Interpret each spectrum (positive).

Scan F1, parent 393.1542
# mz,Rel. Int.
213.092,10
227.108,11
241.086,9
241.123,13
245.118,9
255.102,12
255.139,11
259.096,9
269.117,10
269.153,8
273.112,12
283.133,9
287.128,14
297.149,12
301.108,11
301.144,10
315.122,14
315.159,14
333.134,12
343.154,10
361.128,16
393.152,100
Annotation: Not annotated. It comes off at 431 s.

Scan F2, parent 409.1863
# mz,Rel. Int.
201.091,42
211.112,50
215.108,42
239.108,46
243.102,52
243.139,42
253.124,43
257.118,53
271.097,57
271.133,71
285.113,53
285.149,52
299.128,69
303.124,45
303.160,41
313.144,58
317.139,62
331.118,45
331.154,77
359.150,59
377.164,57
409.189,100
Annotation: C21H29O8+; most likely C21H28O8 as [M+H]+. No structure assigned. Estimated probability 0.97. It comes off at 430 s.
Fragment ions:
  201.091 = C13H13O2+
  211.112 = C15H15O+
  215.108 = C14H15O2+
  243.102 = C15H15O3+
  243.139 = C16H19O2+
  257.118 = C16H17O3+
  271.133 = C17H19O3+
  285.149 = C18H21O3+
  299.128 = C18H19O4+
  303.124 = C17H19O5+
  303.160 = C18H23O4+
  313.144 = C19H21O4+ loss of C2H8O4
  317.139 = C18H21O5+ loss of C3H8O3
  331.118 = C18H19O6+ loss of C3H10O2
  331.154 = C19H23O5+ loss of C2H6O3
  359.150 = C20H23O6+ loss of CH6O2
  409.189 = C21H29O8+ (precursor)

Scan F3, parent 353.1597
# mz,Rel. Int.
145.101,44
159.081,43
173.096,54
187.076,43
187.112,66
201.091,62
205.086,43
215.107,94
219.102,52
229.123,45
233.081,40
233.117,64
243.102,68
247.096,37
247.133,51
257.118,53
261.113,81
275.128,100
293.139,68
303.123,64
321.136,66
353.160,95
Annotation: C18H25O7+; most likely C18H24O7 as [M+H]+. No structure assigned. Estimated probability 0.89. It comes off at 422 s.
Fragment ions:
  145.101 = C11H13+
  159.081 = C11H11O+
  173.096 = C12H13O+
  187.076 = C12H11O2+
  187.112 = C13H15O+
  201.091 = C13H13O2+
  205.086 = C12H13O3+
  215.107 = C14H15O2+
  219.102 = C13H15O3+
  229.123 = C15H17O2+
  233.081 = C13H13O4+
  233.117 = C14H17O3+
  243.102 = C15H15O3+
  247.096 = C14H15O4+
  247.133 = C15H19O3+
  257.118 = C16H17O3+ loss of C2H8O4
  261.113 = C15H17O4+ loss of C3H8O3
  275.128 = C16H19O4+ loss of C2H6O3
  293.139 = C16H21O5+ loss of C2H4O2
  303.123 = C17H19O5+ loss of CH6O2
  353.160 = C18H25O7+ (precursor)

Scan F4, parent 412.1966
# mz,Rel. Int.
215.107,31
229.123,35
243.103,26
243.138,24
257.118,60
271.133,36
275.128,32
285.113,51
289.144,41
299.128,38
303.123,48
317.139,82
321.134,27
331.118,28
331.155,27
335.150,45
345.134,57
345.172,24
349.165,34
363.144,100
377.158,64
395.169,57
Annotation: C20H30NO8+; most likely C20H26O8 as [M+NH4]+. No structure assigned. Estimated probability 0.98. It comes off at 439 s.
Fragment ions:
  215.107 = C14H15O2+
  229.123 = C15H17O2+
  243.138 = C16H19O2+
  271.133 = C17H19O3+
  275.128 = C16H19O4+
  285.113 = C17H17O4+
  289.144 = C17H21O4+
  299.128 = C18H19O4+
  303.123 = C17H19O5+
  317.139 = C18H21O5+ loss of C2H9NO3
  321.134 = C17H21O6+ loss of C3H9NO2
  331.118 = C18H19O6+ loss of C2H11NO2
  331.155 = C19H23O5+ loss of CH7NO3
  335.150 = C18H23O6+ loss of C2H7NO2
  345.134 = C19H21O6+ loss of CH9NO2
  349.165 = C19H25O6+ loss of CH5NO2
  363.144 = C19H23O7+ loss of CH7NO

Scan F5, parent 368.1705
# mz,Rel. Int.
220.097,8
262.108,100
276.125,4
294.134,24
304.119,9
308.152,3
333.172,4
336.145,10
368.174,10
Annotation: The ion is C18H26NO7+. Estimated probability 1.00. It comes off at 423 s.
Fragment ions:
  220.097 = C12H14NO3+
  262.108 = C14H16NO4+
  294.134 = C15H20NO5+ loss of C3H6O2
  304.119 = C16H18NO5+ loss of C2H8O2
  336.145 = C17H22NO6+ loss of CH4O
  368.174 = C18H26NO7+ (precursor)

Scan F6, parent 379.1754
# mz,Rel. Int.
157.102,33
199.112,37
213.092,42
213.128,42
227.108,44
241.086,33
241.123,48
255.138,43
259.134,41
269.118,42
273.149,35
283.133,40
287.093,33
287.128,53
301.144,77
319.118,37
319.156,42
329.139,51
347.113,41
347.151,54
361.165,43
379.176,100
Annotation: C20H27O7+; most likely C20H26O7 as [M+H]+. No structure assigned. Estimated probability 0.96. It comes off at 423 s.
Fragment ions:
  157.102 = C12H13+
  199.112 = C14H15O+
  213.092 = C14H13O2+
  213.128 = C15H17O+
  227.108 = C15H15O2+
  241.123 = C16H17O2+
  255.138 = C17H19O2+
  259.134 = C16H19O3+
  269.118 = C17H17O3+
  273.149 = C17H21O3+
  283.133 = C18H19O3+ loss of C2H8O4
  287.128 = C17H19O4+ loss of C3H8O3
  301.144 = C18H21O4+ loss of C2H6O3
  319.118 = C17H19O6+ loss of C3H8O
  329.139 = C19H21O5+ loss of CH6O2
  361.165 = C20H25O6+ loss of H2O
  379.176 = C20H27O7+ (precursor)

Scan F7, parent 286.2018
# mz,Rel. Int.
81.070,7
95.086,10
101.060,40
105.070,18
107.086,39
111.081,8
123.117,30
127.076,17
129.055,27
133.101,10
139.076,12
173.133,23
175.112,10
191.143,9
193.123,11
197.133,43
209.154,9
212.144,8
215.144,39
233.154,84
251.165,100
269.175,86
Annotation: C15H28NO4+; most likely C15H24O4 as [M+NH4]+. No structure assigned. Estimated probability 0.98. It comes off at 428 s.
Fragment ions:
  81.070 = C6H9+
  95.086 = C7H11+
  101.060 = C5H9O2+
  105.070 = C8H9+
  107.086 = C8H11+
  111.081 = C7H11O+
  123.117 = C9H15+
  127.076 = C7H11O2+
  129.055 = C6H9O3+
  133.101 = C10H13+
  139.076 = C8H11O2+
  173.133 = C13H17+
  175.112 = C12H15O+
  191.143 = C13H19O+ loss of C2H9NO3
  193.123 = C12H17O2+ loss of C3H11NO2
  197.133 = C15H17+ loss of H11NO4
  209.154 = C13H21O2+ loss of C2H7NO2
  215.144 = C15H19O+ loss of H9NO3
  233.154 = C15H21O2+ loss of 2 H2O + NH3
  251.165 = C15H23O3+ loss of H2O + NH3
  269.175 = C15H25O4+ loss of NH3

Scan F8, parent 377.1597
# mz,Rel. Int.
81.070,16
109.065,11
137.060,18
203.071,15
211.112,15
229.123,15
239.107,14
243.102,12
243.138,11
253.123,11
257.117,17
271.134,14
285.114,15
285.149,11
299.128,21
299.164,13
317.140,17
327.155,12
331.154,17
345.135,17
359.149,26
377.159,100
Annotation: The ion is C20H25O7+. May be an in-source fragment. Estimated probability 1.00. It comes off at 441 s.
Fragment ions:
  81.070 = C6H9+
  109.065 = C7H9O+
  137.060 = C8H9O2+
  203.071 = C12H11O3+
  211.112 = C15H15O+
  229.123 = C15H17O2+
  239.107 = C16H15O2+
  243.102 = C15H15O3+
  243.138 = C16H19O2+
  253.123 = C17H17O2+
  257.117 = C16H17O3+
  271.134 = C17H19O3+
  285.149 = C18H21O3+ loss of C2H4O4
  299.128 = C18H19O4+ loss of C2H6O3
  299.164 = C19H23O3+ loss of CH2O4
  317.140 = C18H21O5+ loss of C2H4O2
  331.154 = C19H23O5+ loss of CH2O2
  345.135 = C19H21O6+ loss of CH4O
  359.149 = C20H23O6+ loss of H2O
  377.159 = C20H25O7+ (precursor)

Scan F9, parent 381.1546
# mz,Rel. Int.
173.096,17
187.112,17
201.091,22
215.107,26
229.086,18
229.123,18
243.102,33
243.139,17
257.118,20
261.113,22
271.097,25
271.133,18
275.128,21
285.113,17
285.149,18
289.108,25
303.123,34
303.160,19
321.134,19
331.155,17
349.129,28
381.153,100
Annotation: The ion is C19H25O8+. Estimated probability 1.00. It comes off at 423 s.
Fragment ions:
  173.096 = C12H13O+
  187.112 = C13H15O+
  201.091 = C13H13O2+
  215.107 = C14H15O2+
  229.086 = C14H13O3+
  229.123 = C15H17O2+
  243.102 = C15H15O3+
  243.139 = C16H19O2+
  257.118 = C16H17O3+
  261.113 = C15H17O4+
  271.097 = C16H15O4+
  271.133 = C17H19O3+
  275.128 = C16H19O4+
  285.113 = C17H17O4+ loss of C2H8O4
  285.149 = C18H21O3+ loss of CH4O5
  289.108 = C16H17O5+ loss of C3H8O3
  303.123 = C17H19O5+ loss of C2H6O3
  303.160 = C18H23O4+ loss of CH2O4
  321.134 = C17H21O6+ loss of C2H4O2
  349.129 = C18H21O7+ loss of CH4O
  381.153 = C19H25O8+ (precursor)

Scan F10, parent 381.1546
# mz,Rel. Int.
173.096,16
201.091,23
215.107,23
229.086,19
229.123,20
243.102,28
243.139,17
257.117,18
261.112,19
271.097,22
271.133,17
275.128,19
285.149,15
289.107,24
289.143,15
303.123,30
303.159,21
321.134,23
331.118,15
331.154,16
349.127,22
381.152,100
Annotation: No confident match or formula. It comes off at 439 s.

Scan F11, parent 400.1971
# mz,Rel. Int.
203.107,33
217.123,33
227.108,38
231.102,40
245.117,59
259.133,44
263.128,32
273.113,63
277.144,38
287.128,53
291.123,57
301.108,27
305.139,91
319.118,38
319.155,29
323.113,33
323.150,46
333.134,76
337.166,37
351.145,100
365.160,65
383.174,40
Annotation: C19H30NO8+; most likely C19H26O8 as [M+NH4]+. No structure assigned. Estimated probability 0.97. It comes off at 430 s.
Fragment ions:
  203.107 = C13H15O2+
  217.123 = C14H17O2+
  259.133 = C16H19O3+
  263.128 = C15H19O4+
  273.113 = C16H17O4+
  277.144 = C16H21O4+
  287.128 = C17H19O4+
  291.123 = C16H19O5+
  301.108 = C17H17O5+ loss of C2H13NO3
  305.139 = C17H21O5+ loss of C2H9NO3
  319.118 = C17H19O6+ loss of C2H11NO2
  319.155 = C18H23O5+ loss of CH7NO3
  323.113 = C16H19O7+ loss of C3H11NO
  323.150 = C17H23O6+ loss of C2H7NO2
  333.134 = C18H21O6+ loss of CH9NO2
  337.166 = C18H25O6+ loss of CH5NO2
  351.145 = C18H23O7+ loss of CH7NO
  365.160 = C19H25O7+ loss of H2O + NH3

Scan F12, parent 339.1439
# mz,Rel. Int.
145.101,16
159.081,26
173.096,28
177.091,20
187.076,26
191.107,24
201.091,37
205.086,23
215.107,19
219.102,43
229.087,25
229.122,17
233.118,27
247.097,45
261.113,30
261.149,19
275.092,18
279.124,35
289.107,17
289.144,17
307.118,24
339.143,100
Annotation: The ion is C17H23O7+. Estimated probability 1.00. It comes off at 438 s.
Fragment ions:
  145.101 = C11H13+
  159.081 = C11H11O+
  173.096 = C12H13O+
  177.091 = C11H13O2+
  187.076 = C12H11O2+
  191.107 = C12H15O2+
  201.091 = C13H13O2+
  205.086 = C12H13O3+
  215.107 = C14H15O2+
  219.102 = C13H15O3+
  229.087 = C14H13O3+
  229.122 = C15H17O2+
  233.118 = C14H17O3+
  247.097 = C14H15O4+ loss of C3H8O3
  261.113 = C15H17O4+ loss of C2H6O3
  261.149 = C16H21O3+ loss of CH2O4
  275.092 = C15H15O5+ loss of C2H8O2
  279.124 = C15H19O5+ loss of C2H4O2
  289.107 = C16H17O5+ loss of CH6O2
  307.118 = C16H19O6+ loss of CH4O
  339.143 = C17H23O7+ (precursor)

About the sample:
Source given for the study: environmental samples
Acquired on: Q Exactive
Preparation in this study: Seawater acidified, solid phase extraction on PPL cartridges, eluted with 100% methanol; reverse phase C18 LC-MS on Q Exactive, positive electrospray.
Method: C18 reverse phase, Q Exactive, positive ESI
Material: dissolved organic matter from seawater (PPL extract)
Extract: solid phase extraction (PPL), methanol
Setting: Station M
Title: Lab ETNP 2017 and 2018
Repository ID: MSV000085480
